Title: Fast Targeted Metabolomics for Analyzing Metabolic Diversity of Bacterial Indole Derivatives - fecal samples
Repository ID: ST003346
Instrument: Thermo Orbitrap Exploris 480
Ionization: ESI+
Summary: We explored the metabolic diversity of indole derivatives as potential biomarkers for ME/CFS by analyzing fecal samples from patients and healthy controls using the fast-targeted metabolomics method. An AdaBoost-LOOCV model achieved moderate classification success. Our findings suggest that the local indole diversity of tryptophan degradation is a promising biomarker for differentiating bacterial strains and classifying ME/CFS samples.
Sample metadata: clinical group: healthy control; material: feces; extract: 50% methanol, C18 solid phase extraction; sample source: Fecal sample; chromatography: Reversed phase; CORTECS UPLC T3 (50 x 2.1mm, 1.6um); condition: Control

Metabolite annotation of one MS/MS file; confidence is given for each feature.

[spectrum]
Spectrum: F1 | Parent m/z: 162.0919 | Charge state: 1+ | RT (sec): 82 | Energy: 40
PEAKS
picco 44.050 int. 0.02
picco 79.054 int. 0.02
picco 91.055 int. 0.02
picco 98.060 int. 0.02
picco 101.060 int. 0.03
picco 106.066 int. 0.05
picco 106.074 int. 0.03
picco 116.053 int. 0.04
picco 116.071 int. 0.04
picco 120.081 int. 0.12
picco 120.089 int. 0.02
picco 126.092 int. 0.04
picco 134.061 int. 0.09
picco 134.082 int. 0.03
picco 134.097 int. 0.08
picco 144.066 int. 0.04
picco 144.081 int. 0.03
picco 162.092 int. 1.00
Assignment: Composition C10H12NO+; not identified further.
Peak formulas, by exact mass: 162.092: precursor; 144.081: C10H10N+ loss of H2O; 134.097: C9H12N+ loss of CO; 134.061: C8H8NO+ loss of C2H4; 120.081: C8H10N+ loss of C2H2O; 106.066: C7H8N+ loss of C3H4O; 98.060: C5H8NO+ loss of C5H4; 91.055: C7H7+ loss of C3H5NO; 79.054: C6H7+ loss of C4H5NO; 44.050: C2H6N+

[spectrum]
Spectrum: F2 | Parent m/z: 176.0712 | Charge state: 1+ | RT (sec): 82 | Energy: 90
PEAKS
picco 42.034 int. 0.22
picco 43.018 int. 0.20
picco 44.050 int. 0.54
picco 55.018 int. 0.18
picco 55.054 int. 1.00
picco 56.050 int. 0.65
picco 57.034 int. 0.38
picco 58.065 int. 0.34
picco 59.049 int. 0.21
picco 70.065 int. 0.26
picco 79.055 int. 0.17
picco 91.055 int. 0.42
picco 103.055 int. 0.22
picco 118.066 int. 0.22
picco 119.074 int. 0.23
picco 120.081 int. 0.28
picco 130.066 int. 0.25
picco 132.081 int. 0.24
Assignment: Composition C10H10NO2+; not identified further.
Peak formulas, by exact mass: 132.081: C9H10N+ loss of CO2; 130.066: C9H8N+ loss of CH2O2; 120.081: C8H10N+ loss of C2O2; 119.074: C8H9N+•; 118.066: C8H8N+ loss of C2H2O2; 103.055: C8H7+ loss of C2H3NO2; 91.055: C7H7+ loss of C3H3NO2; 79.055: C6H7+ loss of C4H3NO2; 57.034: C3H5O+; 56.050: C3H6N+; 55.054: C4H7+; 55.018: C3H3O+; 44.050: C2H6N+; 43.018: C2H3O+; 42.034: C2H4N+

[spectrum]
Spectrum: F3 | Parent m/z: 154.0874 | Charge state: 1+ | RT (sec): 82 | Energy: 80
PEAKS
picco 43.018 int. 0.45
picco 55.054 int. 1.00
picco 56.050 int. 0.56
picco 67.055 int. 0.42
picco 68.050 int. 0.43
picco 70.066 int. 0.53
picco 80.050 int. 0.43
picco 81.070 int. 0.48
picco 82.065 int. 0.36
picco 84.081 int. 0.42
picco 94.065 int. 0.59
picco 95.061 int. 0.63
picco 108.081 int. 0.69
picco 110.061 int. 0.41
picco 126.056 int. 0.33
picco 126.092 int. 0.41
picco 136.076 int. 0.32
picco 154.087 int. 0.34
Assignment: Composition C8H12NO2+; not identified further.
Peak formulas, by exact mass: 154.087: precursor; 136.076: C8H10NO+ loss of H2O; 126.092: C7H12NO+ loss of CO; 126.056: C6H8NO2+ loss of C2H4; 110.061: C6H8NO+ loss of C2H4O; 108.081: C7H10N+ loss of CH2O2; 94.065: C6H8N+ loss of C2H4O2; 84.081: C5H10N+ loss of C3H2O2; 82.065: C5H8N+ loss of C3H4O2; 81.070: C6H9+ loss of C2H3NO2; 80.050: C5H6N+ loss of C3H6O2; 70.066: C4H8N+ loss of C4H4O2; 68.050: C4H6N+ loss of C4H6O2; 67.055: C5H7+ loss of C3H5NO2; 56.050: C3H6N+ loss of C5H6O2; 55.054: C4H7+ loss of C4H5NO2; 43.018: C2H3O+

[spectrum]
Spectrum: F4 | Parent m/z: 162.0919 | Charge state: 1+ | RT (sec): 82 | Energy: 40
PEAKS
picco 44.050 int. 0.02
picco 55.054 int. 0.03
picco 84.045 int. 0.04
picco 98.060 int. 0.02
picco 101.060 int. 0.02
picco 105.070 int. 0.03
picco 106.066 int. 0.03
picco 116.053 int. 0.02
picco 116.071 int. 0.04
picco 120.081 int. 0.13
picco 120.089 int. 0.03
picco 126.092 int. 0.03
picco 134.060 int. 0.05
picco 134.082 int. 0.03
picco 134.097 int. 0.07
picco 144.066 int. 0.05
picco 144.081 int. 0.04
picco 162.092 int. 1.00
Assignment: Composition C10H12NO+; not identified further.
Peak formulas, by exact mass: 162.092: precursor; 144.081: C10H10N+ loss of H2O; 134.097: C9H12N+ loss of CO; 134.060: C8H8NO+ loss of C2H4; 120.081: C8H10N+ loss of C2H2O; 106.066: C7H8N+ loss of C3H4O; 105.070: C8H9+ loss of C2H3NO; 98.060: C5H8NO+ loss of C5H4; 84.045: C4H6NO+ loss of C6H6; 55.054: C4H7+; 44.050: C2H6N+

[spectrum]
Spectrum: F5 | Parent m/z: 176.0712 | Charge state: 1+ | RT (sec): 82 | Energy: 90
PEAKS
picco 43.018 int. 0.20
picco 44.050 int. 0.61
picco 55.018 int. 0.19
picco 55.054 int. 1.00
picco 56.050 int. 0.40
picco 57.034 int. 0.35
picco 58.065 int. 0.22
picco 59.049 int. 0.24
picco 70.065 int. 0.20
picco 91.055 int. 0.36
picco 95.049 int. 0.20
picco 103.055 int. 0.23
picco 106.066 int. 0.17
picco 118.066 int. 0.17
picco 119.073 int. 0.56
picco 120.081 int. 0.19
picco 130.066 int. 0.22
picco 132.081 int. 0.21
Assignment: Composition C10H10NO2+; not identified further.
Peak formulas, by exact mass: 132.081: C9H10N+ loss of CO2; 130.066: C9H8N+ loss of CH2O2; 120.081: C8H10N+ loss of C2O2; 119.073: C8H9N+•; 118.066: C8H8N+ loss of C2H2O2; 106.066: C7H8N+ loss of C3H2O2; 103.055: C8H7+ loss of C2H3NO2; 95.049: C6H7O+ loss of C4H3NO; 91.055: C7H7+ loss of C3H3NO2; 57.034: C3H5O+; 56.050: C3H6N+; 55.054: C4H7+; 55.018: C3H3O+; 44.050: C2H6N+; 43.018: C2H3O+

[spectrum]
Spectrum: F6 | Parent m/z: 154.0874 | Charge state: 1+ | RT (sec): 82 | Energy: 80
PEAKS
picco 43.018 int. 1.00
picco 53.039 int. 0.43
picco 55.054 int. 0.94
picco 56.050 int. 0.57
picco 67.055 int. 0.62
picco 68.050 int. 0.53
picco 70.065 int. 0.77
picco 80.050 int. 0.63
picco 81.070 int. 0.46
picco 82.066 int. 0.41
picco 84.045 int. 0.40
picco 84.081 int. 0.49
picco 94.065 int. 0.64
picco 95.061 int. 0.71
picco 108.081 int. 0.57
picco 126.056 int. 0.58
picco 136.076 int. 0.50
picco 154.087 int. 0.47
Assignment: Composition C8H12NO2+; not identified further.
Peak formulas, by exact mass: 154.087: precursor; 136.076: C8H10NO+ loss of H2O; 126.056: C6H8NO2+ loss of C2H4; 108.081: C7H10N+ loss of CH2O2; 94.065: C6H8N+ loss of C2H4O2; 84.081: C5H10N+ loss of C3H2O2; 84.045: C4H6NO+ loss of C4H6O; 82.066: C5H8N+ loss of C3H4O2; 81.070: C6H9+ loss of C2H3NO2; 80.050: C5H6N+ loss of C3H6O2; 70.065: C4H8N+ loss of C4H4O2; 68.050: C4H6N+ loss of C4H6O2; 67.055: C5H7+ loss of C3H5NO2; 56.050: C3H6N+ loss of C5H6O2; 55.054: C4H7+ loss of C4H5NO2; 53.039: C4H5+; 43.018: C2H3O+

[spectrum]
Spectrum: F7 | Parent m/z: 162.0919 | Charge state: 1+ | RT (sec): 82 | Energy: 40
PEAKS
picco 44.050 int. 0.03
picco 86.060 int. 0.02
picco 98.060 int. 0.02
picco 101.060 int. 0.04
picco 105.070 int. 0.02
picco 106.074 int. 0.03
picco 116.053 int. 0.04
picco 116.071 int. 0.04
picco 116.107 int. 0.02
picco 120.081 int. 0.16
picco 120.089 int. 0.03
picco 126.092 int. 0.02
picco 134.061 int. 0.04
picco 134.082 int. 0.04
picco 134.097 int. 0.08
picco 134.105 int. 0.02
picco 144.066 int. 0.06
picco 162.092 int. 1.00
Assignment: Composition C10H12NO+; not identified further.
Peak formulas, by exact mass: 162.092: precursor; 134.097: C9H12N+ loss of CO; 134.061: C8H8NO+ loss of C2H4; 120.081: C8H10N+ loss of C2H2O; 105.070: C8H9+ loss of C2H3NO; 98.060: C5H8NO+ loss of C5H4; 86.060: C4H8NO+ loss of C6H4; 44.050: C2H6N+

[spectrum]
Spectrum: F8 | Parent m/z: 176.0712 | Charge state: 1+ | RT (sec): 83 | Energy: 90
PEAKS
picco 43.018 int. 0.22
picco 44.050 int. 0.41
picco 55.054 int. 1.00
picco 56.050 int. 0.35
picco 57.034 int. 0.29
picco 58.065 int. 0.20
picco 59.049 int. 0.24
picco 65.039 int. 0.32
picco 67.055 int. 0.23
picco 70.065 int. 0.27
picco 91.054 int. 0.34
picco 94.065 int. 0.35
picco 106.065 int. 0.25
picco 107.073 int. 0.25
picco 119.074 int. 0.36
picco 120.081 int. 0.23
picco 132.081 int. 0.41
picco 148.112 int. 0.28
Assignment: Composition C10H10NO2+; not identified further.
Peak formulas, by exact mass: 132.081: C9H10N+ loss of CO2; 120.081: C8H10N+ loss of C2O2; 119.074: C8H9N+•; 107.073: C7H9N+•; 106.065: C7H8N+ loss of C3H2O2; 94.065: C6H8N+ loss of C4H2O2; 91.054: C7H7+ loss of C3H3NO2; 67.055: C5H7+; 65.039: C5H5+; 57.034: C3H5O+; 56.050: C3H6N+; 55.054: C4H7+; 44.050: C2H6N+; 43.018: C2H3O+

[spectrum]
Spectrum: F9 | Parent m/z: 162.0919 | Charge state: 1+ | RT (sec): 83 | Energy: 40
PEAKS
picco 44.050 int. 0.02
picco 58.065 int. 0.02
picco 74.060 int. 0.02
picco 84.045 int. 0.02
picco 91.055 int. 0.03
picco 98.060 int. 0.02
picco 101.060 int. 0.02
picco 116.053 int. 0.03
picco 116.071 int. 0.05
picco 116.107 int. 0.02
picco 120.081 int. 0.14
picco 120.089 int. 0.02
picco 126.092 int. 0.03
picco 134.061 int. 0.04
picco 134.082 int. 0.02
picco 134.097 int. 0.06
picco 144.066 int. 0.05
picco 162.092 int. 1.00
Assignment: Composition C10H12NO+; not identified further.
Peak formulas, by exact mass: 162.092: precursor; 134.097: C9H12N+ loss of CO; 134.061: C8H8NO+ loss of C2H4; 120.081: C8H10N+ loss of C2H2O; 98.060: C5H8NO+ loss of C5H4; 91.055: C7H7+ loss of C3H5NO; 84.045: C4H6NO+ loss of C6H6; 74.060: C3H8NO+ loss of C7H4; 58.065: C3H8N+; 44.050: C2H6N+

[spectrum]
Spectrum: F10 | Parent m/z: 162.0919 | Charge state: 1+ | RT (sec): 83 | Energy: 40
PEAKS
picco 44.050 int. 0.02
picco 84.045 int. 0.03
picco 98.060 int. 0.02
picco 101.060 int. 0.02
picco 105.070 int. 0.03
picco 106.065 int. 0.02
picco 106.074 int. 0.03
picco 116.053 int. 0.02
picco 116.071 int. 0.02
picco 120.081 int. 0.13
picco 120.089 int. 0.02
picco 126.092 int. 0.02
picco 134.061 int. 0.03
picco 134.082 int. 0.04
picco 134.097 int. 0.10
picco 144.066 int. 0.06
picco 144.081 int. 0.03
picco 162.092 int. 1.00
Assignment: Composition C10H12NO+; not identified further.
Peak formulas, by exact mass: 162.092: precursor; 144.081: C10H10N+ loss of H2O; 134.097: C9H12N+ loss of CO; 134.061: C8H8NO+ loss of C2H4; 120.081: C8H10N+ loss of C2H2O; 106.065: C7H8N+ loss of C3H4O; 105.070: C8H9+ loss of C2H3NO; 98.060: C5H8NO+ loss of C5H4; 84.045: C4H6NO+ loss of C6H6; 44.050: C2H6N+

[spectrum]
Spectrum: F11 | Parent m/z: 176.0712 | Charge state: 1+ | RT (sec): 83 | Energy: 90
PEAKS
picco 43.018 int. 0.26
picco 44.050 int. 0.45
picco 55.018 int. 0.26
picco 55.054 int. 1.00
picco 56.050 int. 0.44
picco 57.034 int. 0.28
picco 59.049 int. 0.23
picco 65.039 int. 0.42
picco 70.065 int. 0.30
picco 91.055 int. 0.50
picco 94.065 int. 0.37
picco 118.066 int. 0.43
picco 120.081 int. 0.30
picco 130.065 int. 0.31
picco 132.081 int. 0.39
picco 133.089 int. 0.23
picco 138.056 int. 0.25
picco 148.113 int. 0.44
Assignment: Composition C10H10NO2+; not identified further.
Peak formulas, by exact mass: 138.056: C7H8NO2+ loss of C3H2; 132.081: C9H10N+ loss of CO2; 130.065: C9H8N+ loss of CH2O2; 120.081: C8H10N+ loss of C2O2; 118.066: C8H8N+ loss of C2H2O2; 94.065: C6H8N+ loss of C4H2O2; 91.055: C7H7+ loss of C3H3NO2; 65.039: C5H5+; 57.034: C3H5O+; 56.050: C3H6N+; 55.054: C4H7+; 55.018: C3H3O+; 44.050: C2H6N+; 43.018: C2H3O+

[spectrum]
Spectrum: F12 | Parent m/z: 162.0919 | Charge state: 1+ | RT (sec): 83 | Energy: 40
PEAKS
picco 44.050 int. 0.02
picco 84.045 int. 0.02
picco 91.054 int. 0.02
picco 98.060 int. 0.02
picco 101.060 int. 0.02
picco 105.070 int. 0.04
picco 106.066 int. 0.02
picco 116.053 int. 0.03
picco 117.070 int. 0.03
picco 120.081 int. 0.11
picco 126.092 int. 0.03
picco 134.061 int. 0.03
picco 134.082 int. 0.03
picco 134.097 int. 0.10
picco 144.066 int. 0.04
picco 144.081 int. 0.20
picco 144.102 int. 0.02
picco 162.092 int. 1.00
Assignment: Composition C10H12NO+; not identified further.
Peak formulas, by exact mass: 162.092: precursor; 144.081: C10H10N+ loss of H2O; 134.097: C9H12N+ loss of CO; 134.061: C8H8NO+ loss of C2H4; 120.081: C8H10N+ loss of C2H2O; 117.070: C9H9+ loss of CH3NO; 106.066: C7H8N+ loss of C3H4O; 105.070: C8H9+ loss of C2H3NO; 98.060: C5H8NO+ loss of C5H4; 91.054: C7H7+ loss of C3H5NO; 84.045: C4H6NO+ loss of C6H6; 44.050: C2H6N+

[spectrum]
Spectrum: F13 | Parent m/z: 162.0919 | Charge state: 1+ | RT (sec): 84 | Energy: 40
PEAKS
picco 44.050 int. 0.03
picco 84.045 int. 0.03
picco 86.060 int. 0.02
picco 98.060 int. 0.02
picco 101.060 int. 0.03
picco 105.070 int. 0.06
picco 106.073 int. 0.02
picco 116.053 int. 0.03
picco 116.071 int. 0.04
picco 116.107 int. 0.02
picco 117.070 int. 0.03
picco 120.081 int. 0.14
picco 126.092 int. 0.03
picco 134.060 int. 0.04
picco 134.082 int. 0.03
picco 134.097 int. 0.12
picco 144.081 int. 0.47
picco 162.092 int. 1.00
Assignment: Composition C10H12NO+; not identified further.
Peak formulas, by exact mass: 162.092: precursor; 144.081: C10H10N+ loss of H2O; 134.097: C9H12N+ loss of CO; 134.060: C8H8NO+ loss of C2H4; 120.081: C8H10N+ loss of C2H2O; 117.070: C9H9+ loss of CH3NO; 105.070: C8H9+ loss of C2H3NO; 98.060: C5H8NO+ loss of C5H4; 86.060: C4H8NO+ loss of C6H4; 84.045: C4H6NO+ loss of C6H6; 44.050: C2H6N+

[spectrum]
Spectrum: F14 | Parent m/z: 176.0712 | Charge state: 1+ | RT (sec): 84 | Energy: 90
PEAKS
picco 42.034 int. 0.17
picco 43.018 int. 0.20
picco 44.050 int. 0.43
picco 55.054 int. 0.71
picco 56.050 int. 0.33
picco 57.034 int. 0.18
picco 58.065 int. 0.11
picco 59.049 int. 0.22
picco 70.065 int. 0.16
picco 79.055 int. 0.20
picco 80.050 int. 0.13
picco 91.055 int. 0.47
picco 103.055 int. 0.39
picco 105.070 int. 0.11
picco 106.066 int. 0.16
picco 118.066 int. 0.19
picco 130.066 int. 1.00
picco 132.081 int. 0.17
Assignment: C10H10NO2+; most likely C10H9NO2 as [M+H]+. No structure assigned.
Peak formulas, by exact mass: 132.081: C9H10N+ loss of CO2; 130.066: C9H8N+ loss of CH2O2; 118.066: C8H8N+ loss of C2H2O2; 106.066: C7H8N+ loss of C3H2O2; 105.070: C8H9+ loss of C2HNO2; 103.055: C8H7+ loss of C2H3NO2; 91.055: C7H7+ loss of C3H3NO2; 80.050: C5H6N+ loss of C5H4O2; 79.055: C6H7+ loss of C4H3NO2; 57.034: C3H5O+; 56.050: C3H6N+; 55.054: C4H7+; 44.050: C2H6N+; 43.018: C2H3O+; 42.034: C2H4N+

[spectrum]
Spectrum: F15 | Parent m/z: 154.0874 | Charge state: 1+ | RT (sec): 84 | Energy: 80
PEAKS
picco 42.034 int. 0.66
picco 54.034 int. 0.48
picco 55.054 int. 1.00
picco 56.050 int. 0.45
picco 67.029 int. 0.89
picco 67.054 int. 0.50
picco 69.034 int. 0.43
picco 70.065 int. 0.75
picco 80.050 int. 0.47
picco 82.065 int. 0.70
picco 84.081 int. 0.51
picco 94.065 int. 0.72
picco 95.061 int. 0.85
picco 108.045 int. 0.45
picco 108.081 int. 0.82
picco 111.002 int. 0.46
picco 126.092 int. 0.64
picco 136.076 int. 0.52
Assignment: Composition C8H12NO2+; not identified further.
Peak formulas, by exact mass: 136.076: C8H10NO+ loss of H2O; 126.092: C7H12NO+ loss of CO; 108.081: C7H10N+ loss of CH2O2; 108.045: C6H6NO+ loss of C2H6O; 94.065: C6H8N+ loss of C2H4O2; 84.081: C5H10N+ loss of C3H2O2; 82.065: C5H8N+ loss of C3H4O2; 80.050: C5H6N+ loss of C3H6O2; 70.065: C4H8N+ loss of C4H4O2; 69.034: C4H5O+ loss of C4H7NO; 67.054: C5H7+ loss of C3H5NO2; 56.050: C3H6N+ loss of C5H6O2; 55.054: C4H7+ loss of C4H5NO2; 54.034: C3H4N+; 42.034: C2H4N+

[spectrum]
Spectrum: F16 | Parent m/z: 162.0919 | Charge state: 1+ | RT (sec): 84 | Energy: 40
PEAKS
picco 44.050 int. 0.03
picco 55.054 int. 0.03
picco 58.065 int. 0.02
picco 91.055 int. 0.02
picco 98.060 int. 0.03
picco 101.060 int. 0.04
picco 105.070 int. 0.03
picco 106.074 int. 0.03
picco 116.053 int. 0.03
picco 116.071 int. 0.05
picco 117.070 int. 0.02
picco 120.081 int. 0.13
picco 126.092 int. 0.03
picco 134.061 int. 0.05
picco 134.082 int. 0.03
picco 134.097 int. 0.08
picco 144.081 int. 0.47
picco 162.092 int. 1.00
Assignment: Composition C10H12NO+; not identified further.
Peak formulas, by exact mass: 162.092: precursor; 144.081: C10H10N+ loss of H2O; 134.097: C9H12N+ loss of CO; 134.061: C8H8NO+ loss of C2H4; 120.081: C8H10N+ loss of C2H2O; 117.070: C9H9+ loss of CH3NO; 105.070: C8H9+ loss of C2H3NO; 98.060: C5H8NO+ loss of C5H4; 91.055: C7H7+ loss of C3H5NO; 58.065: C3H8N+; 55.054: C4H7+; 44.050: C2H6N+

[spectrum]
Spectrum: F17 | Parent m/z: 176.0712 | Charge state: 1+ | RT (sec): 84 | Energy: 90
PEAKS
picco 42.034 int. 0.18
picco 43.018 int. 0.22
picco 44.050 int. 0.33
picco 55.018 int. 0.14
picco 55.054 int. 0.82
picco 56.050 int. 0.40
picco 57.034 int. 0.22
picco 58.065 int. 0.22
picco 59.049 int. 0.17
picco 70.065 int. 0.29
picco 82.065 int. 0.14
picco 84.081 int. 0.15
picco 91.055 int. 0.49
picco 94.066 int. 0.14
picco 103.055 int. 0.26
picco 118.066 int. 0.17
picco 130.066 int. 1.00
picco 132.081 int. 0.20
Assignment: C10H10NO2+; most likely C10H9NO2 as [M+H]+. No structure assigned.
Peak formulas, by exact mass: 132.081: C9H10N+ loss of CO2; 130.066: C9H8N+ loss of CH2O2; 118.066: C8H8N+ loss of C2H2O2; 103.055: C8H7+ loss of C2H3NO2; 94.066: C6H8N+ loss of C4H2O2; 91.055: C7H7+ loss of C3H3NO2; 57.034: C3H5O+; 56.050: C3H6N+; 55.054: C4H7+; 55.018: C3H3O+; 44.050: C2H6N+; 43.018: C2H3O+; 42.034: C2H4N+

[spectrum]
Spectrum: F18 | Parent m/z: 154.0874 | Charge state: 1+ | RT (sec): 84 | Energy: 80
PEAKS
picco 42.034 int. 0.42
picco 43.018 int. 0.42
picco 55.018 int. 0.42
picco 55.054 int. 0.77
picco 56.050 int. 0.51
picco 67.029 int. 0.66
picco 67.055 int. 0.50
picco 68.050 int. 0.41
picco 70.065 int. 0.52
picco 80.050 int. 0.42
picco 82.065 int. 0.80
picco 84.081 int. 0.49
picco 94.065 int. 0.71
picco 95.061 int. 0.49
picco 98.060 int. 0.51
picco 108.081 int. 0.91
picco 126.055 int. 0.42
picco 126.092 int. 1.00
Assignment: Composition C8H12NO2+; not identified further.
Peak formulas, by exact mass: 126.092: C7H12NO+ loss of CO; 126.055: C6H8NO2+ loss of C2H4; 108.081: C7H10N+ loss of CH2O2; 98.060: C5H8NO+ loss of C3H4O; 94.065: C6H8N+ loss of C2H4O2; 84.081: C5H10N+ loss of C3H2O2; 82.065: C5H8N+ loss of C3H4O2; 80.050: C5H6N+ loss of C3H6O2; 70.065: C4H8N+ loss of C4H4O2; 68.050: C4H6N+ loss of C4H6O2; 67.055: C5H7+ loss of C3H5NO2; 56.050: C3H6N+ loss of C5H6O2; 55.054: C4H7+ loss of C4H5NO2; 55.018: C3H3O+ loss of C5H9NO; 43.018: C2H3O+; 42.034: C2H4N+

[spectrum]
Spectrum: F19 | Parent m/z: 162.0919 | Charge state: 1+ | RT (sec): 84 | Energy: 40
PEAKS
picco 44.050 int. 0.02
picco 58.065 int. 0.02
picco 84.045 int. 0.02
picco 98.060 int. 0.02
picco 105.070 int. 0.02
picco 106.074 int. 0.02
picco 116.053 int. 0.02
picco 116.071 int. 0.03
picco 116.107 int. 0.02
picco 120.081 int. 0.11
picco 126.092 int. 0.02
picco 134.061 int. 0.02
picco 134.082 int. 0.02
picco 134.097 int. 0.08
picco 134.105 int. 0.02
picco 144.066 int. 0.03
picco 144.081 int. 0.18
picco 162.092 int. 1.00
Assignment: Composition C10H12NO+; not identified further.
Peak formulas, by exact mass: 162.092: precursor; 144.081: C10H10N+ loss of H2O; 134.097: C9H12N+ loss of CO; 134.061: C8H8NO+ loss of C2H4; 120.081: C8H10N+ loss of C2H2O; 105.070: C8H9+ loss of C2H3NO; 98.060: C5H8NO+ loss of C5H4; 84.045: C4H6NO+ loss of C6H6; 58.065: C3H8N+; 44.050: C2H6N+

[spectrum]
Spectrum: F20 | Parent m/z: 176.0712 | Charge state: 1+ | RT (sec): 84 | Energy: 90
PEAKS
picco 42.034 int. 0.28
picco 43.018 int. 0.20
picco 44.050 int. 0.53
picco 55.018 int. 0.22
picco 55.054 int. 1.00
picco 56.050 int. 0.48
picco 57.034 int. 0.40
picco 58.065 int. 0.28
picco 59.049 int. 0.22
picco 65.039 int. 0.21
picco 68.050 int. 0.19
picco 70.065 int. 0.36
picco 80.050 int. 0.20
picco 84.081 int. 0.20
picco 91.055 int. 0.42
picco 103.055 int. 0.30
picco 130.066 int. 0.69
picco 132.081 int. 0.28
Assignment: Composition C10H10NO2+; not identified further.
Peak formulas, by exact mass: 132.081: C9H10N+ loss of CO2; 130.066: C9H8N+ loss of CH2O2; 103.055: C8H7+ loss of C2H3NO2; 91.055: C7H7+ loss of C3H3NO2; 80.050: C5H6N+ loss of C5H4O2; 68.050: C4H6N+; 65.039: C5H5+; 57.034: C3H5O+; 56.050: C3H6N+; 55.054: C4H7+; 55.018: C3H3O+; 44.050: C2H6N+; 43.018: C2H3O+; 42.034: C2H4N+
